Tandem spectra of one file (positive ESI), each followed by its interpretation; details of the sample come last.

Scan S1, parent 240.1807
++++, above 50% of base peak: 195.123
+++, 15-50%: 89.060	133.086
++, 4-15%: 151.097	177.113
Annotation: Likely formula C10H22O5 ([M+NH4]+, ion C10H26NO5+). Class: Organooxygen compounds. Estimated probability 0.94. Elutes at 1.8 min.
Assigned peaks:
89.060: C4H9O2+
151.097: C6H15O4+ (C4H11NO lost)
177.113: C8H17O4+ (C2H9NO lost)
195.123: C8H19O5+ (C2H7N lost)
Chance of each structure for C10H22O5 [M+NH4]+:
3,6,9,12-Tetraoxatetradecan-1-ol, CCOCCOCCOCCOCCO, p=0.43
not listed, p=0.57

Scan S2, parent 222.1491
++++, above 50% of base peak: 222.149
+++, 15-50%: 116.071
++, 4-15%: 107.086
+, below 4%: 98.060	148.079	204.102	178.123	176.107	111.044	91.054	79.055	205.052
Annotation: Best ion formula, uncertain: C13H20NO2+. Estimated probability 0.71. Elutes at 2.1 min.
Assigned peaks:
79.055: C6H7+
91.054: C7H7+
98.060: C5H8NO+
107.086: C8H11+
111.044: C6H7O2+
116.071: C5H10NO2+
176.107: C11H14NO+ (C2H6O lost)
178.123: C11H16NO+ (C2H4O lost)
222.149: precursor

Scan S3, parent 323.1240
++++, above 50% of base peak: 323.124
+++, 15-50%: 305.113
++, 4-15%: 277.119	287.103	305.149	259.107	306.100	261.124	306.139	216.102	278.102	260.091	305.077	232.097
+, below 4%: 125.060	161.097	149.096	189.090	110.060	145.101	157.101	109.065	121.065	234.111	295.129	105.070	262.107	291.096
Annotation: The ion is C15H19N2O6+. Estimated probability 0.99. Elutes at 1.8 min.
Assigned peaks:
105.070: C8H9+
109.065: C7H9O+
110.060: C6H8NO+
121.065: C8H9O+
125.060: C7H9O2+
145.101: C11H13+
149.096: C10H13O+
157.101: C12H13+
161.097: C11H13O+
216.102: C13H14NO2+
232.097: C13H14NO3+ (C2H5NO3 lost)
259.107: C14H15N2O3+ (CH2O2 + H2O lost)
261.124: C14H17N2O3+ (CH2O3 lost)
277.119: C14H17N2O4+ (CH2O2 lost)
278.102: C14H16NO5+ (CH3NO lost)
287.103: C15H15N2O4+ (2 H2O lost)
295.129: C14H19N2O5+ (CO lost)
305.113: C15H17N2O5+ (H2O lost)
323.124: precursor

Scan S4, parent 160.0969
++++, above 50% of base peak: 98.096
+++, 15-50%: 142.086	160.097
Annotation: Likely formula C7H13NO3 ([M+H]+, ion C7H14NO3+). Estimated probability 0.93. Elutes at 1.9 min.
Assigned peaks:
98.096: C6H12N+ (CH2O3 lost)
142.086: C7H12NO2+ (H2O lost)
160.097: precursor
Chance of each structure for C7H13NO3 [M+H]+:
7-amino-3-oxoheptanoic acid, NCCCCC(=O)CC(=O)O, p=0.10
not listed, p=0.90

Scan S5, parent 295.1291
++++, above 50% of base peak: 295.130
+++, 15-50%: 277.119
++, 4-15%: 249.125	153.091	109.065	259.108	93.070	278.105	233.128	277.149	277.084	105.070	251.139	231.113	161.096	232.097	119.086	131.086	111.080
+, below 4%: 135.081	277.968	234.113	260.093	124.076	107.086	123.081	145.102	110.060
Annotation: The ion is C14H19N2O5+. Estimated probability 0.99. Elutes at 2.0 min.
Assigned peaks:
93.070: C7H9+
105.070: C8H9+
107.086: C8H11+
109.065: C7H9O+
110.060: C6H8NO+
111.080: C7H11O+
119.086: C9H11+
123.081: C8H11O+
124.076: C7H10NO+
131.086: C10H11+
135.081: C9H11O+
145.102: C11H13+
153.091: C9H13O2+
161.096: C11H13O+
231.113: C13H15N2O2+ (CH2O2 + H2O lost)
232.097: C13H14NO3+ (CH5NO2 lost)
233.128: C13H17N2O2+ (CH2O3 lost)
234.113: C13H16NO3+ (CH3NO2 lost)
251.139: C13H19N2O3+ (CO2 lost)
259.108: C14H15N2O3+ (2 H2O lost)
260.093: C14H14NO4+ (H2O + NH3 lost)
277.119: C14H17N2O4+ (H2O lost)
295.130: precursor

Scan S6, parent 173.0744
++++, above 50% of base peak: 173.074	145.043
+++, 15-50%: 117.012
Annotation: The ion is C7H13N2OS+. Estimated probability 1.00. Elutes at 2.0 min.
Assigned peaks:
117.012: C3H5N2OS+ (C4H8 lost)
145.043: C5H9N2OS+ (C2H4 lost)
173.074: precursor

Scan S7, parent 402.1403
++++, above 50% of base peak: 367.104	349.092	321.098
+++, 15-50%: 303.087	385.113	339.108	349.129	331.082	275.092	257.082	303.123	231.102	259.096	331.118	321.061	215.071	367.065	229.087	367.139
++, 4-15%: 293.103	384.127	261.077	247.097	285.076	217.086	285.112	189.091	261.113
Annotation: Likely formula C17H20O10 ([M+NH4]+, ion C17H24NO10+). Estimated probability 0.99. Elutes at 2.1 min.
Assigned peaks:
189.091: C12H13O2+
215.071: C13H11O3+
217.086: C13H13O3+
229.087: C14H13O3+
231.102: C14H15O3+
247.097: C14H15O4+
257.082: C15H13O4+
259.096: C15H15O4+
261.113: C15H17O4+
275.092: C15H15O5+
285.076: C16H13O5+
293.103: C15H17O6+
303.087: C16H15O6+ (CH9NO4 lost)
321.061: C15H13O8+ (C2H11NO2 lost)
321.098: C16H17O7+ (CH7NO3 lost)
331.082: C17H15O7+ (H9NO3 lost)
339.108: C16H19O8+ (CH5NO2 lost)
349.092: C17H17O8+ (2 H2O + NH3 lost)
367.104: C17H19O9+ (H2O + NH3 lost)
385.113: C17H21O10+ (NH3 lost)

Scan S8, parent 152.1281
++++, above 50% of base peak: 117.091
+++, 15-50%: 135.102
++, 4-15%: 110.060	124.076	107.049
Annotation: Likely formula C6H14O3 ([M+NH4]+, ion C6H18NO3+). Estimated probability 0.99. Elutes at 1.9 min.
Assigned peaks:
117.091: C6H13O2+ (H2O + NH3 lost)
135.102: C6H15O3+ (NH3 lost)
Chance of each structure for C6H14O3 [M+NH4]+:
Trimethylolpropane, CCC(CO)(CO)CO, p=0.25
1,1'-oxydi-2-propanol, CC(O)COCC(C)O, p=0.13
3-(3-hydroxypropoxy)propan-1-ol, OCCCOCCCO, p=0.03
not listed, p=0.59

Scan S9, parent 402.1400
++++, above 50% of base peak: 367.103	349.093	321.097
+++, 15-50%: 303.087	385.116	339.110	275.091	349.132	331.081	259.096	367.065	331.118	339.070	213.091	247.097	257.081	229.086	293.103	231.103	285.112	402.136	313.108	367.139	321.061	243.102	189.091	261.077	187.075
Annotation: Likely formula C17H20O10 ([M+NH4]+, ion C17H24NO10+). Estimated probability 0.98. Elutes at 1.9 min.
Assigned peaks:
187.075: C12H11O2+
189.091: C12H13O2+
213.091: C14H13O2+
229.086: C14H13O3+
231.103: C14H15O3+
243.102: C15H15O3+
247.097: C14H15O4+
257.081: C15H13O4+
259.096: C15H15O4+
261.077: C14H13O5+
275.091: C15H15O5+
293.103: C15H17O6+
303.087: C16H15O6+ (CH9NO4 lost)
321.061: C15H13O8+ (C2H11NO2 lost)
321.097: C16H17O7+ (CH7NO3 lost)
331.081: C17H15O7+ (H9NO3 lost)
349.093: C17H17O8+ (2 H2O + NH3 lost)
367.103: C17H19O9+ (H2O + NH3 lost)
402.136: precursor

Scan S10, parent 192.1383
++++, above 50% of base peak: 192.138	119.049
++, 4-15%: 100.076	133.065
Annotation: The ion is C12H18NO+. Class: Benzene and substituted derivatives. Estimated probability 1.00. Elutes at 1.8 min.
Assigned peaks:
100.076: C5H10NO+ (C7H8 lost)
119.049: C8H7O+ (C4H11N lost)
133.065: C9H9O+ (C3H9N lost)
192.138: precursor

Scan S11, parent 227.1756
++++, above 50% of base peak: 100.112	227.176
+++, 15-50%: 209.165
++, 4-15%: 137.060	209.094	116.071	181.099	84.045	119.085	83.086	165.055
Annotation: The ion is C12H23N2O2+. Estimated probability 0.95. Elutes at 1.9 min.
Assigned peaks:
83.086: C6H11+
84.045: C4H6NO+
100.112: C6H14N+
116.071: C5H10NO2+
119.085: C9H11+
209.165: C12H21N2O+ (H2O lost)
227.176: precursor

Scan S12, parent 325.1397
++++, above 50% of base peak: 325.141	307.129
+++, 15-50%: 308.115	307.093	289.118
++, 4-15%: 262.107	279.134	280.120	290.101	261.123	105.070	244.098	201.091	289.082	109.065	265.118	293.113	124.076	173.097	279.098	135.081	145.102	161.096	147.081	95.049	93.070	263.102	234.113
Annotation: The ion is C15H21N2O6+. Estimated probability 0.99. Elutes at 2.1 min.
Assigned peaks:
93.070: C7H9+
95.049: C6H7O+
105.070: C8H9+
109.065: C7H9O+
124.076: C7H10NO+
135.081: C9H11O+
145.102: C11H13+
147.081: C10H11O+
161.096: C11H13O+
173.097: C12H13O+
201.091: C13H13O2+
234.113: C13H16NO3+ (C2H5NO3 lost)
244.098: C14H14NO3+ (CH7NO3 lost)
261.123: C14H17N2O3+ (CH2O2 + H2O lost)
262.107: C14H16NO4+ (CH5NO2 lost)
263.102: C13H15N2O4+ (C2H6O2 lost)
265.118: C13H17N2O4+ (C2H4O2 lost)
279.098: C13H15N2O5+ (C2H6O lost)
279.134: C14H19N2O4+ (CH2O2 lost)
289.118: C15H17N2O4+ (2 H2O lost)
293.113: C14H17N2O5+ (CH4O lost)
307.129: C15H19N2O5+ (H2O lost)
325.141: precursor

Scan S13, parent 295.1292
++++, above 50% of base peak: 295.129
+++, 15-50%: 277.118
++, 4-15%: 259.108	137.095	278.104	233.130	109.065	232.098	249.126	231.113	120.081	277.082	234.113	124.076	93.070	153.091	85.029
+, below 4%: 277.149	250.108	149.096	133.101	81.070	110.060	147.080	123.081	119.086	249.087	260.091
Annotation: The ion is C14H19N2O5+. Estimated probability 0.99. Elutes at 1.9 min.
Assigned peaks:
81.070: C6H9+
85.029: C4H5O2+
93.070: C7H9+
109.065: C7H9O+
110.060: C6H8NO+
119.086: C9H11+
120.081: C8H10N+
123.081: C8H11O+
124.076: C7H10NO+
133.101: C10H13+
147.080: C10H11O+
149.096: C10H13O+
153.091: C9H13O2+
231.113: C13H15N2O2+ (CH2O2 + H2O lost)
232.098: C13H14NO3+ (CH5NO2 lost)
233.130: C13H17N2O2+ (CH2O3 lost)
234.113: C13H16NO3+ (CH3NO2 lost)
249.087: C12H13N2O4+ (C2H6O lost)
250.108: C13H16NO4+ (CH3NO lost)
259.108: C14H15N2O3+ (2 H2O lost)
277.118: C14H17N2O4+ (H2O lost)
295.129: precursor

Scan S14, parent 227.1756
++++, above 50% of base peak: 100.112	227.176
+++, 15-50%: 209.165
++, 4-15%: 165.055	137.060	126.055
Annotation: The ion is C12H23N2O2+. Estimated probability 1.00. Elutes at 2.0 min.
Assigned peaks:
100.112: C6H14N+
126.055: C6H8NO2+
209.165: C12H21N2O+ (H2O lost)
227.176: precursor

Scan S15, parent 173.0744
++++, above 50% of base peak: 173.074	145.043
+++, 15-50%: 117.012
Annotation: Likely formula C7H12N2OS ([M+H]+, ion C7H13N2OS+). Estimated probability 0.94. Elutes at 1.8 min.
Assigned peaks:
117.012: C3H5N2OS+ (C4H8 lost)
145.043: C5H9N2OS+ (C2H4 lost)
173.074: precursor

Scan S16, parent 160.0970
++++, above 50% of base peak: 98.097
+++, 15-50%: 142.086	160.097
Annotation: Likely formula C7H13NO3 ([M+H]+, ion C7H14NO3+). Estimated probability 0.93. Elutes at 2.1 min.
Assigned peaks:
98.097: C6H12N+ (CH2O3 lost)
142.086: C7H12NO2+ (H2O lost)
160.097: precursor

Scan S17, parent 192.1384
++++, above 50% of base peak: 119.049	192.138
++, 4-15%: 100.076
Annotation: The ion is C12H18NO+. Class: Benzene and substituted derivatives. Estimated probability 1.00. Elutes at 2.0 min.
Assigned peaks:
100.076: C5H10NO+ (C7H8 lost)
119.049: C8H7O+ (C4H11N lost)
192.138: precursor

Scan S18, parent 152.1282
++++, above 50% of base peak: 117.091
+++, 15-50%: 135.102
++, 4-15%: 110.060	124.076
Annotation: Likely formula C6H14O3 ([M+NH4]+, ion C6H18NO3+). Estimated probability 0.99. Elutes at 2.0 min.
Assigned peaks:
117.091: C6H13O2+ (H2O + NH3 lost)
135.102: C6H15O3+ (NH3 lost)
Chance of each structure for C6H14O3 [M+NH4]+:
Trimethylolpropane, CCC(CO)(CO)CO, p=0.25
1,1'-oxydi-2-propanol, CC(O)COCC(C)O, p=0.13
3-(3-hydroxypropoxy)propan-1-ol, OCCCOCCCO, p=0.03
not listed, p=0.59

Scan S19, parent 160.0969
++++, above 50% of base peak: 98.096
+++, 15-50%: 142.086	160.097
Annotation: Likely formula C7H13NO3 ([M+H]+, ion C7H14NO3+). Estimated probability 0.93. Elutes at 1.8 min.
Assigned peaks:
98.096: C6H12N+ (CH2O3 lost)
142.086: C7H12NO2+ (H2O lost)
160.097: precursor
Chance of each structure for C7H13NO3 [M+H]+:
7-amino-3-oxoheptanoic acid, NCCCCC(=O)CC(=O)O, p=0.10
not listed, p=0.90

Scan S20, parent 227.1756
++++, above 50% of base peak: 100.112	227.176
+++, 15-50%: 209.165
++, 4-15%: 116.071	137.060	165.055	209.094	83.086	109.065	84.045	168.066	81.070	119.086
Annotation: The ion is C12H23N2O2+. Estimated probability 0.92. Elutes at 1.8 min.
Assigned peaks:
81.070: C6H9+
83.086: C6H11+
84.045: C4H6NO+
100.112: C6H14N+
109.065: C7H9O+
116.071: C5H10NO2+
119.086: C9H11+
209.165: C12H21N2O+ (H2O lost)
227.176: precursor

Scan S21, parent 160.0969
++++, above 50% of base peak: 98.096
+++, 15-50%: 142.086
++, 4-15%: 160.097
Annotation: Likely formula C7H13NO3 ([M+H]+, ion C7H14NO3+). Estimated probability 0.93. Elutes at 2.0 min.
Assigned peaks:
98.096: C6H12N+ (CH2O3 lost)
142.086: C7H12NO2+ (H2O lost)
160.097: precursor

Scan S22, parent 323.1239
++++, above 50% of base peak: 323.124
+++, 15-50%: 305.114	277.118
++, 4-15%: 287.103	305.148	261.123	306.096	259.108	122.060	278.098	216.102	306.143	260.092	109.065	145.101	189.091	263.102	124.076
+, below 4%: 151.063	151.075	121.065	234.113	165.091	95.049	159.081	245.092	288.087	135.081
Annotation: The ion is C15H19N2O6+. Estimated probability 0.99. Elutes at 2.0 min.
Assigned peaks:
95.049: C6H7O+
109.065: C7H9O+
121.065: C8H9O+
122.060: C7H8NO+
124.076: C7H10NO+
135.081: C9H11O+
145.101: C11H13+
151.075: C9H11O2+
159.081: C11H11O+
165.091: C10H13O2+
189.091: C12H13O2+
216.102: C13H14NO2+
234.113: C13H16NO3+ (C2H3NO3 lost)
245.092: C13H13N2O3+ (C2H6O3 lost)
259.108: C14H15N2O3+ (CH2O2 + H2O lost)
260.092: C14H14NO4+ (CH5NO2 lost)
261.123: C14H17N2O3+ (CH2O3 lost)
277.118: C14H17N2O4+ (CH2O2 lost)
287.103: C15H15N2O4+ (2 H2O lost)
288.087: C15H14NO5+ (H2O + NH3 lost)
305.114: C15H17N2O5+ (H2O lost)
323.124: precursor

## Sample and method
Source given for the study: environmental samples
MS platform: Q Exactive
Study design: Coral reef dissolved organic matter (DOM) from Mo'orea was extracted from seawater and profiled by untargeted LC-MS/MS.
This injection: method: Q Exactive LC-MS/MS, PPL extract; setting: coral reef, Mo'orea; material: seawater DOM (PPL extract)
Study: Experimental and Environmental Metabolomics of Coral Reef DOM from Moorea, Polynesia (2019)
